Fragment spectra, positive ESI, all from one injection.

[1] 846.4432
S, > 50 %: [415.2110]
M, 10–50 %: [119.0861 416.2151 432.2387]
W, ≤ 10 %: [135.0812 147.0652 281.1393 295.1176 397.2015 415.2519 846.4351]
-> Unassigned. Retention 363 s.

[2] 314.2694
S, > 50 %: [67.0557 [C5H7+] 81.0708 [C6H9+] 95.0860 [C7H11+] 109.1007 [C8H13+] 279.2316 [C18H31O2+ (H2O + NH3 lost)] 296.2588 [C18H34NO2+ (H2O lost)]]
M, 10–50 %: [43.0567 55.0196 55.0565 57.0719 69.0699 [C5H9+] 71.0883 77.0414 79.0546 [C6H7+] 83.0531 83.0862 [C6H11+] 93.0685 97.0660 [C6H9O+] 105.0715 [C8H9+] 107.0870 [C8H11+] 119.0834 121.1015 [C9H13+] 123.1163 [C9H15+] 127.1108 [C8H15O+] 135.1152 137.1339 [C10H17+] 139.1196 149.1319 [C11H17+] 155.1088 165.1304 167.1445 [C11H19O+] 173.1336 201.1652 [C15H21+] 223.1701 243.2086 261.2249]
-> Composition C18H36NO3+; not identified further. Retention 373 s.

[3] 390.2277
S, > 50 %: [107.0500 [C7H7O+] 133.0653 [C9H9O+] 163.0757 [C10H11O2+]]
M, 10–50 %: [105.0702 [C8H9+] 119.0869 [C9H11+] 121.0658 [C8H9O+] 145.0662 [C10H9O+] 147.0809 [C10H11O+] 173.0802 [C8H13O4+] 181.0847 [C10H13O3+] 373.1891]
W, ≤ 10 %: [57.0361 75.0460 77.0400 [C6H5+] 79.0574 91.0575 93.0717 103.0570 117.0703 117.0916 [C6H13O2+] 131.0507 [C9H7O+] 135.0800 [C9H11O+] 155.0683 159.0840 161.0554 165.0890 173.1005 177.0934 189.0895 207.1029 [C12H15O3+] 209.1038 219.1055 223.1320 [C13H19O3+] 239.1102 249.1469 [C15H21O3+] 257.1208]
-> Composition C22H32NO5+; not identified further. Retention 375 s.

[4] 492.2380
S, > 50 %: [492.2374 [C29H34NO6+ precursor]]
M, 10–50 %: [105.0702 [C8H9+] 107.0496 [C7H7O+] 121.0645 [C8H9O+] 133.0660 [C9H9O+] 145.0656 [C10H9O+] 159.0809 [C11H11O+] 163.0772 [C10H11O2+] 325.1494]
W, ≤ 10 %: [91.0559 [C7H7+] 115.0563 117.0694 [C9H9+] 119.0479 131.0486 [C9H7O+] 131.0853 [C10H11+] 147.0809 [C10H11O+] 171.0810 [C12H11O+] 177.0890 189.0912 [C12H13O2+] 201.0891 207.0987 231.0904 249.0924 [C17H13O2+] 251.1067 [C17H15O2+] 263.1151 265.1259 267.0969 275.1055 [C19H15O2+] 295.1311 [C19H19O3+] 307.1358 [C20H19O3+] 321.1519 [C21H21O3+] 339.1652 351.1540 457.1961 457.2162 457.3057]
-> Composition C29H34NO6+; not identified further. Retention 376 s.

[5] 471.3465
S, > 50 %: [187.1480 [C14H19+] 189.1642 [C14H21+] 201.1658 [C15H21+] 205.1612 [C14H21O+] 223.1712 [C14H23O2+] 407.3355 [C29H43O+ (CH2O2 + H2O lost)] 425.3462 [C29H45O2+ (CH2O2 lost)]]
M, 10–50 %: [95.0839 105.0696 [C8H9+] 107.0854 [C8H11+] 109.1045 119.0869 [C9H11+] 121.0999 133.1030 [C10H13+] 135.1179 [C10H15+] 145.1042 147.1185 [C11H15+] 161.1310 163.1480 [C12H19+] 173.1260 185.1327 [C14H17+] 203.1744 207.1778 219.1735 [C15H23O+] 229.1535 245.2332 247.1680 [C16H23O2+] 267.2165 389.3191 [C29H41+ (CH6O4 lost)] 406.0621 409.3133 [C28H41O2+ (C2H6O2 lost)] 425.3054 [C28H41O3+ (C2H6O lost)] 425.3746 435.3134 435.3314 453.3373 [C30H45O3+ (H2O lost)]]
-> Composition C30H47O4+; not identified further. Likely class: Prenol lipids. Retention 376 s.

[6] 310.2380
S, > 50 %: [247.2060 [C17H27O+ (CH5NO2 lost)] 275.2020 [C18H27O2+ (H2O + NH3 lost)] 293.2100 [C18H29O3+ (NH3 lost)]]
M, 10–50 %: [43.0579 55.0195 [C3H3O+] 67.0542 [C5H7+] 69.0726 79.0540 [C6H7+] 81.0700 [C6H9+] 83.0869 [C6H11+] 85.1035 91.0556 [C7H7+] 93.0692 [C7H9+] 95.0509 [C6H7O+] 95.0861 [C7H11+] 105.0717 [C8H9+] 107.0846 [C8H11+] 109.1007 [C8H13+] 113.0951 [C7H13O+] 117.0691 [C9H9+] 119.0826 121.0656 [C8H9O+] 131.0841 145.1020 [C11H13+] 163.1117 [C11H15O+] 165.1278 [C11H17O+] 169.1197 177.1284 [C12H17O+] 181.1221 [C11H17O2+] 223.1296 292.2342]
W, ≤ 10 %: [133.1015 [C10H13+] 149.0951 [C10H13O+] 170.1190 [C9H16NO2+] 229.1968 [C17H25+ (CH7NO3 lost)] 265.2153 [C17H29O2+ (CH3NO lost)]]
-> Composition C18H32NO3+; not identified further. Retention 368 s.

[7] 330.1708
S, > 50 %: [105.0702 107.0498 [C7H7O+] 133.0652 [C9H9O+] 163.0746 [C10H11O2+]]
M, 10–50 %: [79.0560 [C6H7+] 81.0737 91.0539 [C7H7+] 98.9867 115.0542 [C9H7+] 121.0654 [C8H9O+] 131.0452 131.0836 145.0661 [C10H9O+] 147.0789 159.0791 171.0860 177.0912 189.0866 265.1190 295.1385 295.2231 295.2387]
W, ≤ 10 %: [77.0401 [C6H5+] 83.0472 93.0692 [C7H9+] 95.0873 103.0540 [C8H7+] 117.0710 [C9H9+] 119.0854 [C9H11+] 128.0636 144.0554 181.0626 237.0878 248.0879 277.1272 277.2177]
-> Formula C19H20O4, ion [M+NH4]+. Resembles 2,2`-{Methylenebis[(4,1-phenylene)oxymethylene]}bis(oxirane) (c1cc(OCC2CO2)ccc1Cc1ccc(OCC2CO2)cc1) but not peak for peak; possibly an isomer. Retention 375 s.

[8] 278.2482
S, > 50 %: [67.0560 81.0712 [C6H9+] 95.0861 [C7H11+] 261.2227 [C18H29O+ (NH3 lost)]]
M, 10–50 %: [55.0564 69.0712 [C5H9+] 77.0404 79.0567 83.0867 [C6H11+] 91.0549 [C7H7+] 93.0707 [C7H9+] 105.0713 [C8H9+] 107.0867 [C8H11+] 109.1019 [C8H13+] 119.0858 [C9H11+] 121.1021 [C9H13+] 123.1172 [C9H15+] 131.0851 [C10H11+] 133.1000 [C10H13+] 135.1176 [C10H15+] 137.1321 [C10H17+] 145.1021 [C11H13+] 147.1188 149.1329 [C11H17+] 159.1147 161.1342 [C12H17+] 163.1471 [C12H19+] 173.1322 187.1483 243.2123 [C18H27+ (H2O + NH3 lost)]]
W, ≤ 10 %: [97.0662 [C6H9O+] 100.0774 [C5H10NO+] 123.0816 [C8H11O+] 149.0972 [C10H13O+] 175.1503 [C13H19+] 219.2113 [C16H27+ (C2H5NO lost)]]
-> Composition C18H32NO+; not identified further. Likely class: Fatty Acyls. Retention 383 s.

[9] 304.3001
S, > 50 %: [91.0557 [C7H7+] 304.3009 [C21H38N+ precursor]]
M, 10–50 %: [212.2377 [C14H30N+ (C7H8 lost)]]
W, ≤ 10 %: [58.0680 65.0409]
-> [M]+ of C21H38N: Benzododecinium, CCCCCCCCCCCC[N+](C)(C)Cc1ccccc1, or an isomer much like it. Likely class: Benzene and substituted derivatives. Retention 376 s.
Ranked candidates for C21H38N [M]+: Benzododecinium, CCCCCCCCCCCC[N+](C)(C)Cc1ccccc1 48% | other 52%

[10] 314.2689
S, > 50 %: [67.0568 79.0549 [C6H7+] 81.0715 [C6H9+] 91.0551 [C7H7+] 93.0711 [C7H9+] 95.0849 [C7H11+] 107.0868 [C8H11+] 109.1011 [C8H13+] 155.1038 279.2313 [C18H31O2+ (H2O + NH3 lost)]]
M, 10–50 %: [41.0417 55.0571 69.0733 83.0477 83.0873 [C6H11+] 85.1035 97.0654 [C6H9O+] 105.0725 111.0815 [C7H11O+] 119.0849 [C9H11+] 121.1017 [C9H13+] 123.1189 133.1032 135.0816 [C9H11O+] 135.1148 137.1334 [C10H17+] 139.1104 147.1154 149.0921 169.1209 187.1527 233.2252 [C17H29+ (CH7NO3 lost)] 243.2113 [C18H27+ (H9NO3 lost)] 251.2505 261.2220 [C18H29O+ (2 H2O + NH3 lost)] 296.2552]
-> Composition C18H36NO3+; not identified further. Retention 378 s.

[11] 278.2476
S, > 50 %: [67.0557 [C5H7+] 81.0711 [C6H9+] 95.0855 [C7H11+]]
M, 10–50 %: [55.0562 57.0705 [C4H9+] 69.0730 77.0396 [C6H5+] 79.0548 [C6H7+] 91.0542 [C7H7+] 93.0705 [C7H9+] 97.0624 99.0449 103.0579 105.0703 [C8H9+] 107.0858 [C8H11+] 109.1011 [C8H13+] 117.0698 [C9H9+] 119.0856 [C9H11+] 121.0992 123.1174 [C9H15+] 131.0851 [C10H11+] 133.1012 [C10H13+] 135.1164 [C10H15+] 145.1017 [C11H13+] 149.0216 149.1339 [C11H17+] 159.1220 177.1670 187.1484 243.2050 261.2197 [C18H29O+ (NH3 lost)]]
W, ≤ 10 %: [65.0416 83.0861 [C6H11+] 97.1017 [C7H13+] 137.1318 [C10H17+] 219.2177]
-> Composition C18H32NO+; not identified further. Retention 379 s.

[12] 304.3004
S, > 50 %: [91.0550 [C7H7+] 304.2979 [C21H38N+ precursor]]
M, 10–50 %: [212.2364 [C14H30N+ (C7H8 lost)]]
W, ≤ 10 %: [58.0674 65.0401]
-> [M]+ of C21H38N: Benzododecinium, CCCCCCCCCCCC[N+](C)(C)Cc1ccccc1, or an isomer much like it. Likely class: Benzene and substituted derivatives. Retention 377 s.
Ranked candidates for C21H38N [M]+: Benzododecinium, CCCCCCCCCCCC[N+](C)(C)Cc1ccccc1 48% | other 52%

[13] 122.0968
S, > 50 %: [122.0953 [C8H12N+ precursor]]
M, 10–50 %: [41.0417 53.0412 77.0391 [C6H5+ (C2H7N lost)] 79.0549 [C6H7+ (C2H5N lost)] 106.0653 [C7H8N+ (CH4 lost)] 107.0722 120.0805]
W, ≤ 10 %: [43.0564 44.0589 51.0258 65.0390 [C5H5+ (C3H7N lost)] 66.0467 80.0473 80.0622 81.0711 [C6H9+ (C2H3N lost)] 93.0579 94.0674]
-> C8H12N+; most likely C8H11N as [M+H]+. No structure assigned. Retention 369 s.
Ranked candidates for C8H11N [M+H]+: 2,4,6-Trimethylpyridine, Cc1cc(C)nc(C)c1 28% | 2,3,6-trimethylpyridine, Cc1ccc(C)c(C)n1 6% | 2,3,5-Trimethylpyridine, Cc1cnc(C)c(C)c1 4% | other 62%

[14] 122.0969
S, > 50 %: [77.0399 [C6H5+ (C2H7N lost)] 79.0550 [C6H7+ (C2H5N lost)] 122.0960 [C8H12N+ precursor]]
M, 10–50 %: [106.0658 [C7H8N+ (CH4 lost)] 107.0727 120.0792]
W, ≤ 10 %: [41.0410 42.0448 43.0550 [C3H7+ (C5H5N lost)] 44.0598 51.0228 53.0398 [C4H5+ (C4H7N lost)] 53.0439 65.0400 [C5H5+ (C3H7N lost)] 66.0485 67.0417 78.0349 [C5H4N+ (C3H8 lost)] 78.0408 80.0504 [C5H6N+ (C3H6 lost)] 80.0619 81.0700 [C6H9+ (C2H3N lost)] 89.0404 91.0568 92.0481 93.0530 94.0681]
-> C8H12N+; most likely C8H11N as [M+H]+. No structure assigned. Likely class: Pyridines and derivatives. Retention 367 s.
Ranked candidates for C8H11N [M+H]+: 2,4,6-Trimethylpyridine, Cc1cc(C)nc(C)c1 28% | 2,3,6-trimethylpyridine, Cc1ccc(C)c(C)n1 6% | 2,3,5-Trimethylpyridine, Cc1cnc(C)c(C)c1 4% | other 62%

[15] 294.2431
S, > 50 %: [67.0565 79.0569 81.0712 [C6H9+] 91.0555 [C7H7+] 93.0700 [C7H9+] 95.0873 107.0869 [C8H11+] 135.1167 [C10H15+] 259.2080 [C18H27O+ (H2O + NH3 lost)] 277.2165 [C18H29O2+ (NH3 lost)]]
M, 10–50 %: [43.0221 55.0569 69.0726 71.0511 105.0702 [C8H9+] 109.0655 [C7H9O+] 109.1016 [C8H13+] 117.0730 119.0867 [C9H11+] 121.1007 [C9H13+] 123.0791 131.0855 [C10H11+] 133.1024 [C10H13+] 145.1031 [C11H13+] 149.0939 149.1302 153.1240 153.1338 157.1029 [C12H13+] 173.1299 201.1646 [C15H21+ (C3H11NO2 lost)] 217.2042 219.1766 [C15H23O+ (C3H9NO lost)] 231.2076 235.2033 294.2388]
-> Composition C18H32NO2+; not identified further. Retention 373 s.

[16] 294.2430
S, > 50 %: [67.0555 [C5H7+] 79.0542 [C6H7+] 81.0705 [C6H9+] 91.0551 [C7H7+] 93.0709 [C7H9+] 95.0851 [C7H11+] 105.0683 109.1004 [C8H13+] 131.0837 133.1034 135.1161 [C10H15+] 201.1640 [C15H21+ (C3H11NO2 lost)]]
M, 10–50 %: [55.0571 69.0336 69.0712 [C5H9+] 77.0405 97.0663 107.0854 [C8H11+] 117.0694 [C9H9+] 119.0850 [C9H11+] 121.1005 [C9H13+] 123.0829 123.1248 137.0964 147.0777 147.1180 [C11H15+] 159.1162 [C12H15+] 161.1363 187.1512 189.1691 199.1504 [C15H19+ (C3H13NO2 lost)] 219.1688 221.1184 241.1978 [C18H25+ (2 H2O + NH3 lost)] 259.2090 277.2126]
-> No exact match. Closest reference: Androsterone, CC12CCC3C(CCC4CC(O)CCC43C)C1CCC2=O ([M+NH4]+ 308.2584), shifted by -14.0157 (-CH2). Ion C18H32NO2+, neutral C18H28O2. The scaffold is a hypothesis. Retention 376 s.

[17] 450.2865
S, > 50 %: [107.0496 [C7H7O+] 181.0871 [C10H13O3+]]
M, 10–50 %: [223.1293 349.1529]
W, ≤ 10 %: [75.0449 [C3H7O2+] 75.0543 77.0396 85.0649 117.0920 121.0684 133.0645 [C9H9O+] 147.0820 [C10H11O+] 223.1477 263.1095 334.1681 450.2871 [C25H40NO6+ precursor]]
-> C25H40NO6+; most likely C25H36O6 as [M+NH4]+. No structure assigned. Likely class: Benzene and substituted derivatives. Retention 374 s.
Ranked candidates for C25H36O6 [M+NH4]+: CC(C)OCC(O)COc1ccc(Cc2ccc(OCC(O)COC(C)C)cc2)cc1 (in silico) 20% | other 80%

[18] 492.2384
S, > 50 %: [492.2400 [C29H34NO6+ precursor]]
M, 10–50 %: [107.0489 [C7H7O+] 133.0642 [C9H9O+] 145.0651 [C10H9O+] 147.0797 [C10H11O+] 159.0802 [C11H11O+] 163.0760 [C10H11O2+] 189.0917 [C12H13O2+] 207.1016 [C12H15O3+] 265.1221 [C18H17O2+] 295.1343 [C19H19O3+] 325.1456 [C20H21O4+]]
W, ≤ 10 %: [91.0604 105.0734 115.0531 [C9H7+] 117.0711 [C9H9+] 119.0491 [C8H7O+] 121.0653 [C8H9O+] 131.0489 [C9H7O+] 161.1353 175.0788 177.0914 [C11H13O2+] 195.0737 205.1044 210.0728 213.0909 [C14H13O2+] 214.2492 219.0902 239.1086 [C16H15O2+] 251.0988 251.1228 277.1309 289.1276 307.1336 [C20H19O3+] 331.2240 457.1927]
-> C29H34NO6+; most likely C29H30O6 as [M+NH4]+. No structure assigned. Retention 367 s.
Ranked candidates for C29H30O6 [M+NH4]+: CC(c1ccc(OCC2CO2)cc1)(c1ccc(OCC2CO2)cc1)c1ccc(OCC2CO2)cc1 12% | c1cc(OCC2CO2)ccc1Cc1ccc(OCC2CO2)c(Cc2ccc(OCC3CO3)cc2)c1 5% | other 83%

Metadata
Source given for the study: unidentified soil organisms
Mass spectrometer: TripleTOF 5600
Study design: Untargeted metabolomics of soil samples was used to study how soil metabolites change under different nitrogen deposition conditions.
Method: positive mode, TripleTOF 5600
Material: soil
Project: Nitrogen deposition soil samples
